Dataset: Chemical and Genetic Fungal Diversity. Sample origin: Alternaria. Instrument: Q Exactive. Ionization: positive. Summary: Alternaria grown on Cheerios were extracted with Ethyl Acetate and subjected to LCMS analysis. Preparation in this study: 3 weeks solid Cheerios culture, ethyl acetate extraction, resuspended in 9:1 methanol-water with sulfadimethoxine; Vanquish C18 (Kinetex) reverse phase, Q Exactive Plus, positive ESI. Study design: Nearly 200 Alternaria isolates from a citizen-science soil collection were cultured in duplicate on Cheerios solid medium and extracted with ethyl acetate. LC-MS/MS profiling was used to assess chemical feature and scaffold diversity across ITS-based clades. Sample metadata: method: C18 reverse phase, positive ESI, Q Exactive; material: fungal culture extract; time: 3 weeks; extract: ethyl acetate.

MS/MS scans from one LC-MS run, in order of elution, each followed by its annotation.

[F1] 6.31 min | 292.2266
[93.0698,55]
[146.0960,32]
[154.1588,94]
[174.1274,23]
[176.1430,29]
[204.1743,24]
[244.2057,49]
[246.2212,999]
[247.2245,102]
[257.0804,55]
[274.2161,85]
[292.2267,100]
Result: The ion is C18H30NO2+. Confidence 0.99.
Annotated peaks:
- 292.2267 C18H30NO2+ precursor
- 274.2161 C18H28NO+ loss of H2O
- 246.2212 C17H28N+ loss of CH2O2
- 244.2057 C17H26N+ loss of CH4O2
- 154.1588 C10H20N+
- 93.0698 C7H9+

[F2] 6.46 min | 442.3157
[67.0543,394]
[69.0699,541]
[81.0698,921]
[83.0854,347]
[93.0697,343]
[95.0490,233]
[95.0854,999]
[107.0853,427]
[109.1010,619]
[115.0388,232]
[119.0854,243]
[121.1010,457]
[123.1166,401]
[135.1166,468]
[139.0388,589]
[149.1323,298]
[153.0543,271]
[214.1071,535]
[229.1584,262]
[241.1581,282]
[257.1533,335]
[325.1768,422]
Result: The ion is C24H44NO6+. Confidence 0.99.
Annotated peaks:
- 241.1581 C17H21O+
- 229.1584 C16H21O+
- 214.1071 C10H16NO4+
- 153.0543 C8H9O3+
- 149.1323 C11H17+
- 139.0388 C7H7O3+
- 135.1166 C10H15+
- 123.1166 C9H15+
- 119.0854 C9H11+
- 115.0388 C5H7O3+
- 109.1010 C8H13+
- 107.0853 C8H11+
- 95.0854 C7H11+
- 95.0490 C6H7O+
- 93.0697 C7H9+
- 83.0854 C6H11+
- 81.0698 C6H9+
- 69.0699 C5H9+
- 67.0543 C5H7+

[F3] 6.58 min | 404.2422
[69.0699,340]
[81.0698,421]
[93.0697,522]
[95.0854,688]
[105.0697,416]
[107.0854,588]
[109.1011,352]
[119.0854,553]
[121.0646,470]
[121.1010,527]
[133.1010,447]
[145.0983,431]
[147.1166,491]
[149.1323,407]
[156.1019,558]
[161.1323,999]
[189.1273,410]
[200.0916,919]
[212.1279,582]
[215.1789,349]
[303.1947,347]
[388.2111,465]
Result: C23H34NO5+; most likely C23H33NO5 as [M+H]+. No structure assigned. Confidence 0.92.
Annotated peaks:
- 388.2111 C22H30NO5+ loss of CH4
- 303.1947 C19H27O3+
- 215.1789 C16H23+
- 212.1279 C11H18NO3+
- 200.0916 C9H14NO4+
- 189.1273 C13H17O+
- 161.1323 C12H17+
- 156.1019 C8H14NO2+
- 149.1323 C11H17+
- 147.1166 C11H15+
- 133.1010 C10H13+
- 121.0646 C8H9O+
- 119.0854 C9H11+
- 109.1011 C8H13+
- 107.0854 C8H11+
- 105.0697 C8H9+
- 95.0854 C7H11+
- 93.0697 C7H9+
- 81.0698 C6H9+
- 69.0699 C5H9+

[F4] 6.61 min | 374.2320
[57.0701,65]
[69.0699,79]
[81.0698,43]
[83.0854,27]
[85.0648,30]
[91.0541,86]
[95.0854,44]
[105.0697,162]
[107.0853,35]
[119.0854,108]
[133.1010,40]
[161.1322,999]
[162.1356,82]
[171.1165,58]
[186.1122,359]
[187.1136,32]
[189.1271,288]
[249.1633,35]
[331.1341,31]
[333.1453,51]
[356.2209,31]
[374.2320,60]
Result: The ion is C22H32NO4+. Confidence 1.00.
Annotated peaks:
- 374.2320 C22H32NO4+ precursor
- 189.1271 C13H17O+
- 186.1122 C9H16NO3+
- 171.1165 C13H15+
- 161.1322 C12H17+
- 119.0854 C9H11+
- 105.0697 C8H9+
- 95.0854 C7H11+
- 91.0541 C7H7+
- 81.0698 C6H9+
- 69.0699 C5H9+
- 57.0701 C4H9+

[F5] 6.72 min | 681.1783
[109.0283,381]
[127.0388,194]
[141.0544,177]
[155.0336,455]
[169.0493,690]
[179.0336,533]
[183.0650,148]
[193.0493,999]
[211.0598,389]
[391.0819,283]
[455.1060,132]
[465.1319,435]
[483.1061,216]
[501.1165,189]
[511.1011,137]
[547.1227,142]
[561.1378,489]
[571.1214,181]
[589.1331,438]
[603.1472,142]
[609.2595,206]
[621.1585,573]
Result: C34H33O15+; most likely C34H32O15 as [M+H]+. No structure assigned. Confidence 0.93.
Possible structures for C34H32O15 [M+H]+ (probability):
- COC(=O)C12Oc3c(c(O)cc(C)c3-c3ccc4c(c3O)C(=O)C3C(=O)CC(C)C(O)C3(C(=O)OC)O4)C(=O)C1C(=O)CCC2OC(C)=O: 0.20
- COC(=O)C12Oc3cc(C)c(-c4ccc(O)c5c4OC4(C(=O)OC)C(C(=O)CC(C)C4OC(C)=O)C5=O)c(O)c3C(=O)C1C(=O)CCC2O: 0.11
- none of these: 0.69
Annotated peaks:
- 621.1585 C32H29O13+ loss of C2H4O2
- 603.1472 C32H27O12+ loss of C2H6O3
- 589.1331 C31H25O12+ loss of C3H8O3
- 571.1214 C31H23O11+
- 561.1378 C30H25O11+
- 547.1227 C29H23O11+
- 501.1165 C28H21O9+
- 483.1061 C28H19O8+
- 465.1319 C29H21O6+
- 391.0819 C22H15O7+
- 211.0598 C10H11O5+
- 193.0493 C10H9O4+
- 183.0650 C9H11O4+
- 179.0336 C9H7O4+
- 169.0493 C8H9O4+
- 155.0336 C7H7O4+
- 141.0544 C7H9O3+
- 127.0388 C6H7O3+
- 109.0283 C6H5O2+

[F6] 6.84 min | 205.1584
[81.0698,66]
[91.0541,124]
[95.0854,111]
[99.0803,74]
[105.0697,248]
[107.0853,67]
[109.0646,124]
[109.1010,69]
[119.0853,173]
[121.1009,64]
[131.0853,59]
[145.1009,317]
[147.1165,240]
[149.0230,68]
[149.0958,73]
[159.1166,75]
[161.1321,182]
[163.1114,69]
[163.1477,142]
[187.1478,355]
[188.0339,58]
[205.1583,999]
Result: The ion is C14H21O+. Confidence 1.00.
Annotated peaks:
- 205.1583 C14H21O+ precursor
- 187.1478 C14H19+ loss of H2O
- 163.1477 C12H19+ loss of C2H2O
- 163.1114 C11H15O+ loss of C3H6
- 161.1321 C12H17+ loss of C2H4O
- 159.1166 C12H15+ loss of C2H6O
- 149.0958 C10H13O+ loss of C4H8
- 147.1165 C11H15+ loss of C3H6O
- 145.1009 C11H13+ loss of C3H8O
- 131.0853 C10H11+ loss of C4H10O
- 119.0853 C9H11+ loss of C5H10O
- 109.1010 C8H13+ loss of C6H8O
- 109.0646 C7H9O+ loss of C7H12
- 107.0853 C8H11+ loss of C6H10O
- 105.0697 C8H9+
- 99.0803 C6H11O+
- 95.0854 C7H11+
- 91.0541 C7H7+
- 81.0698 C6H9+

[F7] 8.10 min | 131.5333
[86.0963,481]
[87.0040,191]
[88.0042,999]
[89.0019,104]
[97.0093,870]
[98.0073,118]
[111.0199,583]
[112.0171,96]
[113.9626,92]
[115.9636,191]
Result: No confident match or formula.

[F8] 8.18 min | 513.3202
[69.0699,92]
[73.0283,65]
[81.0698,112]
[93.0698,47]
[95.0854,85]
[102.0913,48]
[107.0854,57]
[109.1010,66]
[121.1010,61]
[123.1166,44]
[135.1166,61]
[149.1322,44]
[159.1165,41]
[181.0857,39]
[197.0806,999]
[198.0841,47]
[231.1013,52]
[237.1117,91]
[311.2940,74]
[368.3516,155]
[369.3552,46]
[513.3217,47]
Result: The ion is best explained as C31H45O6+.
Annotated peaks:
- 513.3217 C31H45O6+ precursor
- 311.2940 C20H39O2+
- 237.1117 C13H17O4+
- 231.1013 C14H15O3+
- 197.0806 C10H13O4+
- 159.1165 C12H15+
- 149.1322 C11H17+
- 135.1166 C10H15+
- 123.1166 C9H15+
- 109.1010 C8H13+
- 107.0854 C8H11+
- 95.0854 C7H11+
- 93.0698 C7H9+
- 81.0698 C6H9+
- 73.0283 C3H5O2+
- 69.0699 C5H9+

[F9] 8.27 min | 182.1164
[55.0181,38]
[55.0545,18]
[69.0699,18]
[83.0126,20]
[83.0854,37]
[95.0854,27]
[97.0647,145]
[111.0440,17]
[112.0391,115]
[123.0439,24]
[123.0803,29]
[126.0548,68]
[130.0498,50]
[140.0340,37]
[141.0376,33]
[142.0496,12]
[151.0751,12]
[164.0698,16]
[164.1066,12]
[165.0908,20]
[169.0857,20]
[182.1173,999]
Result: The ion is C10H16NO2+. Confidence 0.96.
Annotated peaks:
- 182.1173 C10H16NO2+ precursor
- 165.0908 C10H13O2+ loss of NH3
- 164.1066 C10H14NO+ loss of H2O
- 151.0751 C9H11O2+ loss of CH5N
- 126.0548 C6H8NO2+ loss of C4H8
- 123.0803 C8H11O+ loss of C2H5NO
- 123.0439 C7H7O2+ loss of C3H9N
- 112.0391 C5H6NO2+ loss of C5H10
- 111.0440 C6H7O2+ loss of C4H9N
- 97.0647 C6H9O+ loss of C4H7NO
- 95.0854 C7H11+ loss of C3H5NO2
- 83.0854 C6H11+ loss of C4H5NO2
- 83.0126 C4H3O2+ loss of C6H13N
- 69.0699 C5H9+
- 55.0545 C4H7+
- 55.0181 C3H3O+

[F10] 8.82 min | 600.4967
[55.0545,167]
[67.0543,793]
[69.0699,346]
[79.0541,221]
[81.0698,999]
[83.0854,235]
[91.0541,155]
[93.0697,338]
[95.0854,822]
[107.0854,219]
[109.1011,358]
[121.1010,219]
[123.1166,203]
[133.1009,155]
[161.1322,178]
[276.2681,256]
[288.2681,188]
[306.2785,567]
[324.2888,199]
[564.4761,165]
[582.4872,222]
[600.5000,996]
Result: The ion is C38H66NO4+. Confidence 0.99.
Annotated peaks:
- 600.5000 C38H66NO4+ precursor
- 582.4872 C38H64NO3+ loss of H2O
- 564.4761 C38H62NO2+ loss of 2 H2O
- 324.2888 C20H38NO2+
- 306.2785 C20H36NO+
- 288.2681 C20H34N+
- 276.2681 C19H34N+
- 161.1322 C12H17+
- 133.1009 C10H13+
- 123.1166 C9H15+
- 109.1011 C8H13+
- 107.0854 C8H11+
- 95.0854 C7H11+
- 93.0697 C7H9+
- 91.0541 C7H7+
- 83.0854 C6H11+
- 81.0698 C6H9+
- 79.0541 C6H7+
- 69.0699 C5H9+
- 67.0543 C5H7+
- 55.0545 C4H7+

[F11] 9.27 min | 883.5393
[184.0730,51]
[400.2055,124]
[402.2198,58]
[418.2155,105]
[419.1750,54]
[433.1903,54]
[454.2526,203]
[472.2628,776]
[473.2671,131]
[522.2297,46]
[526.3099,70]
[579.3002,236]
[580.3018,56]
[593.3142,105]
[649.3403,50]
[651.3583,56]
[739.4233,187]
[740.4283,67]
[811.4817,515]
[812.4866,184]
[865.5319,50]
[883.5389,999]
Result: Not annotated.

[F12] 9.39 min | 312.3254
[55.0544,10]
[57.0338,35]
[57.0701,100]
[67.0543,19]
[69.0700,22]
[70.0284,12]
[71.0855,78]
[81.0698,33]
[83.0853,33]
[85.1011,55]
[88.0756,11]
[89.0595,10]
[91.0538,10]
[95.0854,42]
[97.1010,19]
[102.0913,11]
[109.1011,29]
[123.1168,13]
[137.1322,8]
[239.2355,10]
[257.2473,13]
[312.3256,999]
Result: C20H42NO+; most likely C20H41NO as [M+H]+. No structure assigned. Confidence 0.85.
Annotated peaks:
- 312.3256 C20H42NO+ precursor
- 137.1322 C10H17+
- 123.1168 C9H15+
- 109.1011 C8H13+
- 102.0913 C5H12NO+
- 97.1010 C7H13+
- 95.0854 C7H11+
- 88.0756 C4H10NO+
- 85.1011 C6H13+
- 83.0853 C6H11+
- 81.0698 C6H9+
- 71.0855 C5H11+
- 69.0700 C5H9+
- 67.0543 C5H7+
- 57.0701 C4H9+
- 57.0338 C3H5O+
- 55.0544 C4H7+

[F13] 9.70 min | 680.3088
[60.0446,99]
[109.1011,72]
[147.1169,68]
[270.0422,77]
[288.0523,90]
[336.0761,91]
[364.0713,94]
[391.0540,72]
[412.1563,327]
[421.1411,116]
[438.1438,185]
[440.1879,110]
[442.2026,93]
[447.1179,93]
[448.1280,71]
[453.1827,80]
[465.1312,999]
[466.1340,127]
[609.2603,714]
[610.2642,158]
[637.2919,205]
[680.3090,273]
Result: C36H39FN9O4+ fits the precursor and fragments; [M+H]+ of C36H38FN9O4. Structure not assigned.
Annotated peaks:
- 680.3090 C36H39FN9O4+ precursor
- 609.2603 C34H34FN6O4+ loss of C2H5N3
- 465.1312 C25H17N6O4+
- 109.1011 C8H13+
- 60.0446 C2H6NO+

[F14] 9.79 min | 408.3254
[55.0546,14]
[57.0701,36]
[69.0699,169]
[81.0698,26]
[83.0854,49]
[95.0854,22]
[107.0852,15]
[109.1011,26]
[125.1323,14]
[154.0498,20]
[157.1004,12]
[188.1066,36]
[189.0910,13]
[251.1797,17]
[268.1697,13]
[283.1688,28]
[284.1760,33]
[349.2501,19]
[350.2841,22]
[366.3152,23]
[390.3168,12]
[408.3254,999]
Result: Best ion formula, uncertain: C28H42NO+. Confidence 0.77.
Annotated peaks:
- 408.3254 C28H42NO+ precursor
- 366.3152 C26H40N+ loss of C2H2O
- 350.2841 C25H36N+ loss of C3H6O
- 268.1697 C18H22NO+
- 251.1797 C19H23+
- 188.1066 C12H14NO+
- 157.1004 C12H13+
- 125.1323 C9H17+
- 109.1011 C8H13+
- 107.0852 C8H11+
- 95.0854 C7H11+
- 83.0854 C6H11+
- 81.0698 C6H9+
- 69.0699 C5H9+
- 57.0701 C4H9+
- 55.0546 C4H7+

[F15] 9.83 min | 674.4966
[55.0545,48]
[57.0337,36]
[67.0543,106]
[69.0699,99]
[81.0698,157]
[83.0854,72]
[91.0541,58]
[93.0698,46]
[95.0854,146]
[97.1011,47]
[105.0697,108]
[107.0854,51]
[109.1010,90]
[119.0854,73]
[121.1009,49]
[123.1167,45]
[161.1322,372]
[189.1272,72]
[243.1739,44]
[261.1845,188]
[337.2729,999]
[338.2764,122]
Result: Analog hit: DG 36:7 | [M+NH4]+ | delta +46.0055 | +CH2O2. That gives C40H64O7 ([M+NH4]+). The formula is firmer than the structure.
Annotated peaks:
- 337.2729 C21H37O3+
- 261.1845 C17H25O2+
- 161.1322 C12H17+
- 123.1167 C9H15+
- 119.0854 C9H11+
- 109.1010 C8H13+
- 107.0854 C8H11+
- 105.0697 C8H9+
- 97.1011 C7H13+
- 95.0854 C7H11+
- 93.0698 C7H9+
- 91.0541 C7H7+
- 83.0854 C6H11+
- 81.0698 C6H9+
- 69.0699 C5H9+
- 67.0543 C5H7+
- 57.0337 C3H5O+
- 55.0545 C4H7+

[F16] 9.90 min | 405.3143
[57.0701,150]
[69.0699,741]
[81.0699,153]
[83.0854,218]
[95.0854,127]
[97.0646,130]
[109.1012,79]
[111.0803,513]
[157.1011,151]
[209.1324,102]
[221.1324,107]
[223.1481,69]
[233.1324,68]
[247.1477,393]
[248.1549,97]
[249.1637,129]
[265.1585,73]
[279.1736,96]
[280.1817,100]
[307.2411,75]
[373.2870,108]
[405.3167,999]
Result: Best ion formula, uncertain: C29H41O+. This ion alone may not settle the call. Confidence 0.70.
Annotated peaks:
- 405.3167 C29H41O+ precursor
- 373.2870 C28H37+ loss of CH4O
- 307.2411 C23H31+ loss of C6H10O
- 280.1817 C20H24O+•
- 279.1736 C20H23O+
- 265.1585 C19H21O+
- 249.1637 C19H21+
- 248.1549 C19H20+•
- 247.1477 C19H19+
- 233.1324 C18H17+
- 223.1481 C17H19+
- 221.1324 C17H17+
- 209.1324 C16H17+
- 157.1011 C12H13+
- 111.0803 C7H11O+
- 109.1012 C8H13+
- 97.0646 C6H9O+
- 95.0854 C7H11+
- 83.0854 C6H11+
- 81.0699 C6H9+
- 69.0699 C5H9+
- 57.0701 C4H9+

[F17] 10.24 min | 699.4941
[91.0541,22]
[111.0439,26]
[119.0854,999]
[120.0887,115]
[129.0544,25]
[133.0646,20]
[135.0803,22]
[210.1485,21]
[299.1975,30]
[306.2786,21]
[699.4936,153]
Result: The ion is C39H72O8P+. This ion alone may not settle the call. Confidence 0.92.
Annotated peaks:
- 699.4936 C39H72O8P+ precursor
- 119.0854 C9H11+
